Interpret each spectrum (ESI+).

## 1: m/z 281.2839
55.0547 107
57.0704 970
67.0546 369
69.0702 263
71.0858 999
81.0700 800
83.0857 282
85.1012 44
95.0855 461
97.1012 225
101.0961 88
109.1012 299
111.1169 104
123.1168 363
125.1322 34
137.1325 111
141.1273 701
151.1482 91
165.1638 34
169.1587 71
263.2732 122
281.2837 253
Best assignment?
Composition C19H37O+; not identified further. (p = 1.00). RT 7.8 min.
Peak formulas, by exact mass: 55.0547 C4H7+; 57.0704 C4H9+; 67.0546 C5H7+; 69.0702 C5H9+; 71.0858 C5H11+; 81.0700 C6H9+; 83.0857 C6H11+; 85.1012 C6H13+; 95.0855 C7H11+; 97.1012 C7H13+; 101.0961 C6H13O+; 109.1012 C8H13+; 111.1169 C8H15+; 123.1168 C9H15+; 137.1325 C10H17+; 141.1273 C9H17O+; 151.1482 C11H19+; 169.1587 C11H21O+; 263.2732 C19H35+ (H2O lost); 281.2837 C19H37O+ (precursor)

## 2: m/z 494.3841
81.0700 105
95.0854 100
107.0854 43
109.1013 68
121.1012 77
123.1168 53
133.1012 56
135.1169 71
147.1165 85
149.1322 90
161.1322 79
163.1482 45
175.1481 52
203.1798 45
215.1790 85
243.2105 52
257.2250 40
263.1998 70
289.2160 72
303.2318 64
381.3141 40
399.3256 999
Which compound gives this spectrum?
Composition C29H52NO5+; not identified further. (p = 0.99). RT 7.8 min.
Peak formulas, by exact mass: 81.0700 C6H9+; 95.0854 C7H11+; 107.0854 C8H11+; 109.1013 C8H13+; 123.1168 C9H15+; 133.1012 C10H13+; 135.1169 C10H15+; 147.1165 C11H15+; 149.1322 C11H17+; 161.1322 C12H17+; 163.1482 C12H19+; 175.1481 C13H19+; 203.1798 C15H23+; 215.1790 C16H23+; 243.2105 C18H27+; 263.1998 C17H27O2+; 289.2160 C19H29O2+; 303.2318 C20H31O2+; 381.3141 C27H41O+; 399.3256 C27H43O2+ (C2H9NO3 lost)

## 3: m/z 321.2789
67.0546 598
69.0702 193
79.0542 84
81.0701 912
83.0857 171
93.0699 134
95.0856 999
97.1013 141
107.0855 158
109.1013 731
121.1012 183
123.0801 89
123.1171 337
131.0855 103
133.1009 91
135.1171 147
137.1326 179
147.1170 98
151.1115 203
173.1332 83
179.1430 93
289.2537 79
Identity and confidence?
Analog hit: FA 18:3 methyl ester | [M+H]+ | delta +28.0313 | +C2H4. That gives C21H36O2 ([M+H]+). Reads as C2H4 more (chain two carbons longer, or two methyls). The scaffold is a hypothesis. RT 7.9 min.
Peak formulas, by exact mass: 67.0546 C5H7+; 69.0702 C5H9+; 79.0542 C6H7+; 81.0701 C6H9+; 83.0857 C6H11+; 93.0699 C7H9+; 95.0856 C7H11+; 97.1013 C7H13+; 107.0855 C8H11+; 109.1013 C8H13+; 123.0801 C8H11O+; 123.1171 C9H15+; 131.0855 C10H11+; 133.1009 C10H13+; 135.1171 C10H15+; 137.1326 C10H17+; 147.1170 C11H15+; 151.1115 C10H15O+; 173.1332 C13H17+; 179.1430 C12H19O+; 289.2537 C20H33O+ (CH4O lost)

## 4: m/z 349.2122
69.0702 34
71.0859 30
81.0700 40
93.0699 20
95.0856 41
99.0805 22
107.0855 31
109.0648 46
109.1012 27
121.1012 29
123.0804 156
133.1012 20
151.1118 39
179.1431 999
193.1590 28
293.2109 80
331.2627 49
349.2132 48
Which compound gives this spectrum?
Unknown. RT 8.0 min.

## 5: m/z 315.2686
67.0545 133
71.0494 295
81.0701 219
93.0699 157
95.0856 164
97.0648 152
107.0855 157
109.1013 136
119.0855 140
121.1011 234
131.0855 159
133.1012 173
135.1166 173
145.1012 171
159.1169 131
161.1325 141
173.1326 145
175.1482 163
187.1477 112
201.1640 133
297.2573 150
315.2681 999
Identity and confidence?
Composition C22H35O+; not identified further. (p = 1.00). RT 8.0 min.
Peak formulas, by exact mass: 67.0545 C5H7+; 71.0494 C4H7O+; 81.0701 C6H9+; 93.0699 C7H9+; 95.0856 C7H11+; 97.0648 C6H9O+; 107.0855 C8H11+; 109.1013 C8H13+; 119.0855 C9H11+; 131.0855 C10H11+; 133.1012 C10H13+; 135.1166 C10H15+; 145.1012 C11H13+; 159.1169 C12H15+; 161.1325 C12H17+; 173.1326 C13H17+; 175.1482 C13H19+; 187.1477 C14H19+; 201.1640 C15H21+; 297.2573 C22H33+ (H2O lost); 315.2681 C22H35O+ (precursor)
Possible structures (probability): Ganaxolone, CC(=O)C1CCC2C3CCC4CC(C)(O)CCC4(C)C3CCC12C as [M+H-H2O]+, p=0.22; CC(=O)C1CCC2C3CC=C4CC(C)CCC4(C)C3CCC12C as [M+H]+, p=0.19; CC(=O)C1CCC2C1(C)CCC1C3(C)CCC(O)CC3CCC12C as [M+H-H2O]+, p=0.07; CC=C1CCC2C3CCC4CC(C)(O)CCC4(C)C3CC(O)C12C as [M+H-H2O]+, p=0.07; CC(CO)C1CCC2C3CC=C4CC(O)CCC4(C)C3CCC12C as [M+H-H2O]+, p=0.07; not listed, p=0.38

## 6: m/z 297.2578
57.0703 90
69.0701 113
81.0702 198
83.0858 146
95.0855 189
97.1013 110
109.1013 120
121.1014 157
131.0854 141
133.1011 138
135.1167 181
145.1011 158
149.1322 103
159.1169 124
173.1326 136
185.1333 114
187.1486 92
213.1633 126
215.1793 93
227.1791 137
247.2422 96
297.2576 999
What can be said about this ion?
Composition C22H33+; not identified further. Possibly formed in the source. (p = 0.97). RT 8.1 min.
Peak formulas, by exact mass: 57.0703 C4H9+; 69.0701 C5H9+; 81.0702 C6H9+; 83.0858 C6H11+; 95.0855 C7H11+; 97.1013 C7H13+; 109.1013 C8H13+; 131.0854 C10H11+; 133.1011 C10H13+; 135.1167 C10H15+; 145.1011 C11H13+; 149.1322 C11H17+; 159.1169 C12H15+; 173.1326 C13H17+; 185.1333 C14H17+; 187.1486 C14H19+; 213.1633 C16H21+ (C6H12 lost); 215.1793 C16H23+ (C6H10 lost); 227.1791 C17H23+ (C5H10 lost); 247.2422 C18H31+ (C4H2 lost); 297.2576 C22H33+ (precursor)

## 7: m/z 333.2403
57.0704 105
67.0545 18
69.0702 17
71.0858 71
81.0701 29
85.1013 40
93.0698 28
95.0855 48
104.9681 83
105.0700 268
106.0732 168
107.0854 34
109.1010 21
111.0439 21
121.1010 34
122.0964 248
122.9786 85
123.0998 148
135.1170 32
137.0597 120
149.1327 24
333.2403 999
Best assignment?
Composition C19H34NaO3+; not identified further. This ion alone may not settle the call. (p = 0.98). RT 8.2 min.
Peak formulas, by exact mass: 57.0704 C4H9+; 67.0545 C5H7+; 69.0702 C5H9+; 71.0858 C5H11+; 81.0701 C6H9+; 85.1013 C6H13+; 93.0698 C7H9+; 95.0855 C7H11+; 105.0700 C8H9+; 107.0854 C8H11+; 109.1010 C8H13+; 111.0439 C6H7O2+; 135.1170 C10H15+; 137.0597 C8H9O2+; 149.1327 C11H17+; 333.2403 C19H34NaO3+ (precursor)

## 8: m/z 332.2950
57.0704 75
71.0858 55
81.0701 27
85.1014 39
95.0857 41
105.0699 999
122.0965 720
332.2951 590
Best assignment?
Likely formula C22H37NO ([M+H]+, ion C22H38NO+). (p = 0.99). RT 8.2 min.
Peak formulas, by exact mass: 57.0704 C4H9+; 71.0858 C5H11+; 95.0857 C7H11+; 105.0699 C8H9+; 122.0965 C8H12N+; 332.2951 C22H38NO+ (precursor)
Possible structures for C22H37NO [M+H]+ (probability): phenylethylamide 331, CCCCCCCCCCCCCC(=O)NCCc1ccccc1, p=0.30; not listed, p=0.70

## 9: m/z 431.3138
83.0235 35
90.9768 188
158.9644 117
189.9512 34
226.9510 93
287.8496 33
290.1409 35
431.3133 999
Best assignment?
No confident match or formula. RT 8.2 min.

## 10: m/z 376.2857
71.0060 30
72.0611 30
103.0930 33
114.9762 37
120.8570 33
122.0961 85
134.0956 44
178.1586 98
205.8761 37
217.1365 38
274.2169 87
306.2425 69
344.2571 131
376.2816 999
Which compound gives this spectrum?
No annotation. RT 8.3 min.

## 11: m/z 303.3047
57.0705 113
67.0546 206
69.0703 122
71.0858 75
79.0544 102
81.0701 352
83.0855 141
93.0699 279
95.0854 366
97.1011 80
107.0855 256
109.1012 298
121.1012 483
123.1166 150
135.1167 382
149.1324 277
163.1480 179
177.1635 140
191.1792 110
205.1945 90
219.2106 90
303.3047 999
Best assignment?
Composition C22H39+; not identified further. (p = 0.98). RT 8.3 min.
Peak formulas, by exact mass: 57.0705 C4H9+; 67.0546 C5H7+; 69.0703 C5H9+; 71.0858 C5H11+; 79.0544 C6H7+; 81.0701 C6H9+; 83.0855 C6H11+; 93.0699 C7H9+; 95.0854 C7H11+; 97.1011 C7H13+; 107.0855 C8H11+; 109.1012 C8H13+; 123.1166 C9H15+; 135.1167 C10H15+; 149.1324 C11H17+; 163.1480 C12H19+; 177.1635 C13H21+; 191.1792 C14H23+; 205.1945 C15H25+ (C7H14 lost); 219.2106 C16H27+ (C6H12 lost); 303.3047 C22H39+ (precursor)

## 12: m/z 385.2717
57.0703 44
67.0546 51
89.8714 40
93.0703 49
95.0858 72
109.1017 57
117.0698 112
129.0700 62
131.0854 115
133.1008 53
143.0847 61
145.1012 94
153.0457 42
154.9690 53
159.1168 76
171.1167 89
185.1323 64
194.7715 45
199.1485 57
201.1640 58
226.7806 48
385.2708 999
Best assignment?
Composition C23H38NaO3+; not identified further. This ion alone may not settle the call. (p = 0.95). RT 8.4 min.
Peak formulas, by exact mass: 57.0703 C4H9+; 67.0546 C5H7+; 93.0703 C7H9+; 95.0858 C7H11+; 109.1017 C8H13+; 117.0698 C9H9+; 129.0700 C10H9+; 131.0854 C10H11+; 133.1008 C10H13+; 143.0847 C11H11+; 145.1012 C11H13+; 159.1168 C12H15+; 171.1167 C13H15+; 185.1323 C14H17+; 199.1485 C15H19+; 201.1640 C15H21+; 385.2708 C23H38NaO3+ (precursor)

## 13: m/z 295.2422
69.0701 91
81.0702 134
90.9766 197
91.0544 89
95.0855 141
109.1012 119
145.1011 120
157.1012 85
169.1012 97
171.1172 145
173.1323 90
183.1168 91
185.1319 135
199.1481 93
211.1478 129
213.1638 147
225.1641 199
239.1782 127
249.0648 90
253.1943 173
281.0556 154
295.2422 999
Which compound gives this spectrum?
Composition C22H31+; not identified further. (p = 0.92). RT 8.4 min.
Peak formulas, by exact mass: 69.0701 C5H9+; 81.0702 C6H9+; 91.0544 C7H7+; 95.0855 C7H11+; 109.1012 C8H13+; 145.1011 C11H13+; 157.1012 C12H13+; 169.1012 C13H13+; 171.1172 C13H15+; 173.1323 C13H17+; 183.1168 C14H15+; 185.1319 C14H17+; 199.1481 C15H19+ (C7H12 lost); 211.1478 C16H19+ (C6H12 lost); 213.1638 C16H21+ (C6H10 lost); 225.1641 C17H21+ (C5H10 lost); 253.1943 C19H25+ (C3H6 lost); 295.2422 C22H31+ (precursor)

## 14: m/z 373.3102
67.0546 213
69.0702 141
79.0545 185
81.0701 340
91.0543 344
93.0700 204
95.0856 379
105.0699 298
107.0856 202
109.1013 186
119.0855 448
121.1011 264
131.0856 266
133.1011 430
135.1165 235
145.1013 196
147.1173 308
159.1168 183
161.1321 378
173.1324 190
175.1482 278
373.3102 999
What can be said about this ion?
Composition C25H41O2+; not identified further. (p = 0.97). RT 8.4 min.
Peak formulas, by exact mass: 67.0546 C5H7+; 69.0702 C5H9+; 79.0545 C6H7+; 81.0701 C6H9+; 91.0543 C7H7+; 93.0700 C7H9+; 95.0856 C7H11+; 105.0699 C8H9+; 107.0856 C8H11+; 109.1013 C8H13+; 119.0855 C9H11+; 131.0856 C10H11+; 133.1011 C10H13+; 135.1165 C10H15+; 145.1013 C11H13+; 147.1173 C11H15+; 159.1168 C12H15+; 161.1321 C12H17+; 173.1324 C13H17+; 175.1482 C13H19+; 373.3102 C25H41O2+ (precursor)

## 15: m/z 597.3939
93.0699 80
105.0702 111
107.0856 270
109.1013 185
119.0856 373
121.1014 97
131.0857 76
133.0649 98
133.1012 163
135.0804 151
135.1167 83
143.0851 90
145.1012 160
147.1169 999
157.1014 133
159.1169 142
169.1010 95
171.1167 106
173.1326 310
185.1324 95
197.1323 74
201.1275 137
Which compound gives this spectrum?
Composition C40H53O4+; not identified further. Class: Prenol lipids. (p = 1.00). RT 8.6 min.
Peak formulas, by exact mass: 93.0699 C7H9+; 105.0702 C8H9+; 107.0856 C8H11+; 109.1013 C8H13+; 119.0856 C9H11+; 131.0857 C10H11+; 133.0649 C9H9O+; 133.1012 C10H13+; 135.0804 C9H11O+; 135.1167 C10H15+; 143.0851 C11H11+; 145.1012 C11H13+; 147.1169 C11H15+; 157.1014 C12H13+; 159.1169 C12H15+; 169.1010 C13H13+; 171.1167 C13H15+; 173.1326 C13H17+; 185.1324 C14H17+; 197.1323 C15H17+; 201.1275 C14H17O+

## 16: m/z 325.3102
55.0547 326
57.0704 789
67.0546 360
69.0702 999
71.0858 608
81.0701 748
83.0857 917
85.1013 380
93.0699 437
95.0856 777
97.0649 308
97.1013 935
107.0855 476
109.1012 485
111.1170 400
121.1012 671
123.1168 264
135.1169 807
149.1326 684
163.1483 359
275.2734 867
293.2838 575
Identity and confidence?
Composition C21H41O2+; not identified further. (p = 1.00). RT 8.6 min.
Peak formulas, by exact mass: 55.0547 C4H7+; 57.0704 C4H9+; 67.0546 C5H7+; 69.0702 C5H9+; 71.0858 C5H11+; 81.0701 C6H9+; 83.0857 C6H11+; 85.1013 C6H13+; 93.0699 C7H9+; 95.0856 C7H11+; 97.0649 C6H9O+; 97.1013 C7H13+; 107.0855 C8H11+; 109.1012 C8H13+; 111.1170 C8H15+; 123.1168 C9H15+; 135.1169 C10H15+; 149.1326 C11H17+; 163.1483 C12H19+; 275.2734 C20H35+ (CH6O2 lost); 293.2838 C20H37O+ (CH4O lost)

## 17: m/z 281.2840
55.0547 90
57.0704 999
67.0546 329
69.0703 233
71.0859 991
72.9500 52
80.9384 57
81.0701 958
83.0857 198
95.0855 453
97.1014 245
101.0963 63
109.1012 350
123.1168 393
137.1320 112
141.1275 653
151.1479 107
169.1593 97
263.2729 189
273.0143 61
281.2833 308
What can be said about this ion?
Composition C19H37O+; not identified further. (p = 1.00). RT 8.8 min.
Peak formulas, by exact mass: 55.0547 C4H7+; 57.0704 C4H9+; 67.0546 C5H7+; 69.0703 C5H9+; 71.0859 C5H11+; 81.0701 C6H9+; 83.0857 C6H11+; 95.0855 C7H11+; 97.1014 C7H13+; 101.0963 C6H13O+; 109.1012 C8H13+; 123.1168 C9H15+; 137.1320 C10H17+; 141.1275 C9H17O+; 151.1479 C11H19+; 169.1593 C11H21O+; 263.2729 C19H35+ (H2O lost); 281.2833 C19H37O+ (precursor)

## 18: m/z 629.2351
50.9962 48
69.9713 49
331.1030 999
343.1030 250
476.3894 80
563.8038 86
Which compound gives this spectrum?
Unassigned. RT 8.9 min.

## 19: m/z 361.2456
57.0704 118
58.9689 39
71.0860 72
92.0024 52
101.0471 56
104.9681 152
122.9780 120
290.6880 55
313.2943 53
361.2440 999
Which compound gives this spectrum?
No confident match or formula. RT 9.0 min.

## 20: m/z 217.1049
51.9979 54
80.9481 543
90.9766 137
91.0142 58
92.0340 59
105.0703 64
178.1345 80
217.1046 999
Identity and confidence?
No annotation. RT 9.0 min.

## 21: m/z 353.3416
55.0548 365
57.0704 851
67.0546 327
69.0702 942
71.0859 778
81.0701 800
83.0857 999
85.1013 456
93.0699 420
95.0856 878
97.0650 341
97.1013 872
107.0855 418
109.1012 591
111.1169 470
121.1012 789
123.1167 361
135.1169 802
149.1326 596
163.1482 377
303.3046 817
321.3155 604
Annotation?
Composition C23H45O2+; not identified further. (p = 1.00). RT 9.1 min.
Peak formulas, by exact mass: 55.0548 C4H7+; 57.0704 C4H9+; 67.0546 C5H7+; 69.0702 C5H9+; 71.0859 C5H11+; 81.0701 C6H9+; 83.0857 C6H11+; 85.1013 C6H13+; 93.0699 C7H9+; 95.0856 C7H11+; 97.0650 C6H9O+; 97.1013 C7H13+; 107.0855 C8H11+; 109.1012 C8H13+; 111.1169 C8H15+; 123.1167 C9H15+; 135.1169 C10H15+; 149.1326 C11H17+; 163.1482 C12H19+; 303.3046 C22H39+ (CH6O2 lost); 321.3155 C22H41O+ (CH4O lost)

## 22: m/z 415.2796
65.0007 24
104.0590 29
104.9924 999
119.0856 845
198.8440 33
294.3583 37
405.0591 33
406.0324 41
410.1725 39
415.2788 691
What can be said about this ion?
No confident match or formula. RT 9.2 min.

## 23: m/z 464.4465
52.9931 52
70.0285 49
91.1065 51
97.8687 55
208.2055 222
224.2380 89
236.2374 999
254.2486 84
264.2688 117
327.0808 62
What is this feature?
Composition C30H58NO2+; not identified further. (p = 1.00). RT 9.5 min.
Peak formulas, by exact mass: 70.0285 C3H4NO+; 208.2055 C14H26N+; 224.2380 C15H30N+; 236.2374 C16H30N+; 254.2486 C16H32NO+; 264.2688 C18H34N+

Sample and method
Source given for the study: environmental samples
Acquired on: Q Exactive
Preparation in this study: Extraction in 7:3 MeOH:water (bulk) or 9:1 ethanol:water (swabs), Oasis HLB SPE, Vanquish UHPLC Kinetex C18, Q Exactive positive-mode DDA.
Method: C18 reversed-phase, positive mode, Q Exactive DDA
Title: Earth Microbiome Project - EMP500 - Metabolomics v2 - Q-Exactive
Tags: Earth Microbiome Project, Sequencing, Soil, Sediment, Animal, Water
